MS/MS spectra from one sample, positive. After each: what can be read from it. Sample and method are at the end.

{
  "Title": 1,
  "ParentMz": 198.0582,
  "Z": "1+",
  "ms2": {"70.065": [6, "C4H8N+"], "84.044": [9, "C4H6NO+"], "106.065": [20, "C7H8N+ (C2H4O2S lost)"], "114.055": [13, "C5H8NO2+ (C4H4S lost)"], "130.050": 5, "132.044": [100, "C8H6NO+ (CH6OS lost)"], "142.050": 13, "150.055": [13, "C8H8NO2+ (CH4S lost)"], "152.071": [5, "C8H10NO2+ (CH2S lost)"], "180.048": [21, "C9H10NOS+ (H2O lost)"], "180.065": 5, "198.058": [18, "C9H12NO2S+ (precursor)"]}
}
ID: Best ion formula, uncertain: C9H12NO2S+. Estimated probability 0.60. RT 47 s.

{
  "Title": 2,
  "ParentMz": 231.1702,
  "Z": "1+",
  "ms2": {"55.055": [6, "C4H7+"], "72.081": [100, "C4H10N+"], "86.097": [50, "C5H12N+"], "132.102": [7, "C6H14NO2+ (C5H9NO lost)"], "231.170": [5, "C11H23N2O3+ (precursor)"]}
}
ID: Likely formula C11H22N2O3 ([M+H]+, ion C11H23N2O3+). Class: Carboxylic acids and derivatives. Estimated probability 1.00. RT 47 s.
Ranked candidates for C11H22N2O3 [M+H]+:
- Valylleucine, CC(C)CC(NC(=O)C(N)C(C)C)C(=O)O: 0.08
- ValylIsoleucine, CCC(C)C(NC(=O)C(N)C(C)C)C(=O)O: 0.05
- something else: 0.87

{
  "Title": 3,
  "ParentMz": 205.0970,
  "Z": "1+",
  "ms2": {"118.065": [12, "C8H8N+ (C3H5NO2 lost)"], "132.081": [8, "C9H10N+ (C2H3NO2 lost)"], "144.081": [15, "C10H10N+ (CH3NO2 lost)"], "146.060": [90, "C9H8NO+ (C2H5NO lost)"], "159.092": [12, "C10H11N2+ (CH2O2 lost)"], "188.071": [100, "C11H10NO2+ (NH3 lost)"]}
}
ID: [M+H]+, C11H12N2O2, NC(Cc1c[nH]c2ccccc12)C(=O)O, Tryptophan [level 2] Ambiguous: O=C(O)CNCc1c[nH]c2ccccc12 fits too. (Indoles and derivatives). RT 51 s.

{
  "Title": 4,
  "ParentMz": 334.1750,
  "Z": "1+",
  "ms2": {"84.081": [6, "C5H10N+"], "86.096": [56, "C5H12N+"], "130.065": [9, "C9H8N+"], "158.060": [6, "C10H8NO+"], "159.091": [5, "C10H11N2+"], "175.087": [63, "C10H11N2O+"], "196.253": 4, "203.081": [13, "C11H11N2O2+"], "220.018": 4, "221.092": [100, "C11H13N2O3+"], "288.180": 6, "334.175": [17, "C17H24N3O4+ (precursor)"]}
}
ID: Likely formula C17H23N3O4 ([M+H]+, ion C17H24N3O4+). Class: Carboxylic acids and derivatives. Estimated probability 0.97. RT 56 s.
Ranked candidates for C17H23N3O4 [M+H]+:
- CC(C)CC(N)C(=O)NC(CC1C(=O)Nc2ccccc21)C(=O)O (in silico): 0.11
- something else: 0.89

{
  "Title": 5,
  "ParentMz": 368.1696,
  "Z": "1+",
  "ms2": {"59.049": [7, "C3H7O+"], "69.034": [5, "C4H5O+"], "81.033": [16, "C5H5O+"], "84.081": [9, "C5H10N+"], "85.028": [6, "C4H5O2+"], "87.044": [17, "C4H7O2+"], "87.080": [5, "C5H11O+"], "91.054": [9, "C7H7+"], "97.028": [11, "C5H5O2+"], "100.989": 4, "113.060": [5, "C6H9O2+"], "120.081": [69, "C8H10N+"], "127.039": [5, "C6H7O3+"], "131.048": 6, "132.081": [100, "C9H10N+"], "143.069": [5, "C7H11O3+"], "144.081": [25, "C10H10N+"], "165.107": 5, "166.086": [60, "C9H12NO2+"], "171.079": [9, "C12H11O+"], "178.086": [23, "C10H12NO2+"], "188.070": [10, "C11H10NO2+"], "198.092": [24, "C13H12NO+"], "201.100": 6, "217.095": 6, "230.081": 7, "236.906": 5, "244.097": 79, "250.109": 5, "258.113": [7, "C15H16NO3+"], "267.714": 5, "274.105": 5, "287.177": 4, "322.164": [24, "C17H24NO5+ (CH2O2 lost)"], "350.161": [9, "C18H24NO6+ (H2O lost)"], "368.171": [36, "C18H26NO7+ (precursor)"]}
}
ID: Likely formula C18H25NO7 ([M+H]+, ion C18H26NO7+). Estimated probability 0.84. RT 57 s.

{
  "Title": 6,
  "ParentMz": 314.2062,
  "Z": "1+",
  "ms2": {"95.060": [9, "C5H7N2+"], "110.071": [58, "C5H8N3+"], "112.087": [6, "C5H10N3+"], "156.077": [18, "C6H10N3O2+"], "268.201": [34, "C14H26N3O2+ (CH2O2 lost)"], "270.217": [3, "C14H28N3O2+ (CO2 lost)"], "314.206": [100, "C15H28N3O4+ (precursor)"]}
}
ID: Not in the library, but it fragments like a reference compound (CCCCCC(CC)NC(Cc1cnc[nH]1)C(=O)O) offset by +46.0055 = +CH2O2. Formula C15H27N3O4, [M+H]+. RT 60 s.

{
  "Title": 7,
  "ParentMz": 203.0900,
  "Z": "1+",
  "ms2": {"56.965": 11, "59.049": [14, "C3H7O+"], "69.034": [9, "C4H5O+"], "71.049": [6, "C4H7O+"], "85.028": [14, "C4H5O2+"], "87.044": [26, "C4H7O2+"], "97.028": [100, "C5H5O2+"], "99.044": [14, "C5H7O2+"], "117.054": [13, "C5H9O3+ (C4H6O2 lost)"], "127.039": [4, "C6H7O3+ (C3H8O2 lost)"], "203.091": [8, "C9H15O5+ (precursor)"]}
}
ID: Ion formula C9H15O5+; adduct and structure open. Estimated probability 0.96. RT 64 s.

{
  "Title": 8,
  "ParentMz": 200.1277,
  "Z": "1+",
  "ms2": {"57.034": [6, "C3H5O+"], "66.991": 4, "69.070": [4, "C5H9+"], "72.081": [6, "C4H10N+"], "72.937": 10, "74.096": [40, "C4H12N+"], "84.044": [5, "C4H6NO+"], "86.096": [10, "C5H12N+"], "110.096": [12, "C7H12N+ (C3H6O3 lost)"], "112.076": [9, "C6H10NO+ (C4H8O2 lost)"], "131.974": 12, "137.059": [7, "C8H9O2+ (C2H9NO lost)"], "138.091": [100, "C8H12NO+ (C2H6O2 lost)"], "140.107": [6, "C8H14NO+ (C2H4O2 lost)"], "154.086": [11, "C8H12NO2+ (C2H6O lost)"], "154.122": [63, "C9H16NO+ (CH2O2 lost)"], "172.132": [21, "C9H18NO2+ (CO lost)"], "179.912": 5, "195.045": 12, "200.128": [28, "C10H18NO3+ (precursor)"]}
}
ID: Likely formula C10H17NO3 ([M+H]+, ion C10H18NO3+). Estimated probability 0.79. RT 68 s.

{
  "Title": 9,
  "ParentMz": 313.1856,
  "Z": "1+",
  "ms2": {"59.050": [5, "C3H7O+"], "62.903": 5, "70.065": 7, "84.081": 8, "87.044": [12, "C4H7O2+"], "89.060": [100, "C4H9O2+"], "101.060": [7, "C5H9O2+"], "110.071": 11, "116.071": 8, "133.086": 38, "165.856": 6, "229.129": 8}
}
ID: Likely formula C13H28O8 ([M+H]+, ion C13H29O8+). Estimated probability 0.94. RT 74 s.

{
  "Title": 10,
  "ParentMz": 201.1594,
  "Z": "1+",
  "ms2": {"72.045": [6, "C3H6NO+"], "86.096": [81, "C5H12N+"], "128.107": [55, "C7H14NO+ (C3H7NO lost)"], "138.091": [17, "C8H12NO+ (C2H9NO lost)"], "142.122": [28, "C8H16NO+ (piece *CCCCCNC(=O)CC)"], "145.133": [100, "C7H17N2O+ (piece *NCCCCCNC(C)=O)"], "159.149": [25, "C8H19N2O+ (C2H2O lost)"], "201.159": [23, "C10H21N2O2+ (precursor)"]}
}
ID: [M+H]+ of C10H20N2O2; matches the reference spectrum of C(CCNC(C)=O)CCNC(=O)CC. RT 74 s.

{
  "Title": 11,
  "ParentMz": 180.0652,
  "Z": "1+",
  "ms2": {"80.049": [15, "C5H6N+"], "101.060": 4, "106.065": [21, "C7H8N+ (C2H2O3 lost)"], "108.044": [100, "C6H6NO+ (C3H4O2 lost)"], "134.060": [43, "C8H8NO+ (CH2O2 lost)"], "135.080": 4, "152.070": [43, "C8H10NO2+ (CO lost)"], "180.065": [17, "C9H10NO3+ (precursor)"]}
}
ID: Ion formula C9H10NO3+; adduct and structure open. Estimated probability 1.00. RT 76 s.
Ranked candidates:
- 2-[2-formyl-5-(hydroxymethyl)pyrrol-1-yl]propanoic acid, CC(C(=O)O)n1c(C=O)ccc1CO as [M+H-H2O]+ (in silico): 0.17
- CC1C(=O)OCc2ccc(C=O)n21 as [M+H]+: 0.04
- something else: 0.79

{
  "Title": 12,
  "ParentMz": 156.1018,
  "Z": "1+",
  "ms2": {"55.055": [2, "C4H7+"], "67.055": [2, "C5H7+ (C3H7NO2 lost)"], "69.070": [20, "C5H9+ (C3H5NO2 lost)"], "71.049": [3, "C4H7O+ (C4H7NO lost)"], "72.937": 2, "74.097": [2, "C4H12N+ (C4H2O2 lost)"], "81.070": [2, "C6H9+ (C2H5NO2 lost)"], "83.086": [2, "C6H11+ (C2H3NO2 lost)"], "84.081": [2, "C5H10N+ (C3H4O2 lost)"], "92.948": 2, "93.070": [4, "C7H9+ (CH5NO2 lost)"], "95.049": [3, "C6H7O+ (C2H7NO lost)"], "95.085": [21, "C7H11+ (CH3NO2 lost)"], "96.080": [2, "C6H10N+ (C2H4O2 lost)"], "97.028": [7, "C5H5O2+ (C3H9N lost)"], "97.065": [12, "C6H9O+ (C2H5NO lost)"], "98.031": 2, "98.096": [3, "C6H12N+ (C2H2O2 lost)"], "109.065": [3, "C7H9O+ (CH5NO lost)"], "110.060": [7, "C6H8NO+ (C2H6O lost)"], "110.071": 8, "110.096": [21, "C7H12N+ (CH2O2 lost)"], "111.080": [10, "C7H11O+ (CH3NO lost)"], "113.963": 2, "114.966": 2, "115.964": 3, "126.091": [9, "C7H12NO+ (CH2O lost)"], "128.107": [13, "C7H14NO+ (CO lost)"], "130.063": 2, "132.123": 2, "132.958": 2, "138.091": [41, "C8H12NO+ (H2O lost)"], "139.075": [10, "C8H11O2+ (NH3 lost)"], "139.096": 2, "156.102": [100, "C8H14NO2+ (precursor)"]}
}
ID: Likely formula C8H13NO2 ([M+H]+, ion C8H14NO2+). Estimated probability 0.72. RT 78 s.

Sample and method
Source: Homo sapiens
Mass spectrometer: Q Exactive
Study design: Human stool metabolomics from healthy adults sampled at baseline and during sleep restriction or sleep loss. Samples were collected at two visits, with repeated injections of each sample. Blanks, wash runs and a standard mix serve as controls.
Treatment: baseline (normal sleep)
Extract: ethanol-water (9:1)
Method: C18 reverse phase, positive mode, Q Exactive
Time: visit 1
Material: stool
Data set: ONR Primary - Stool
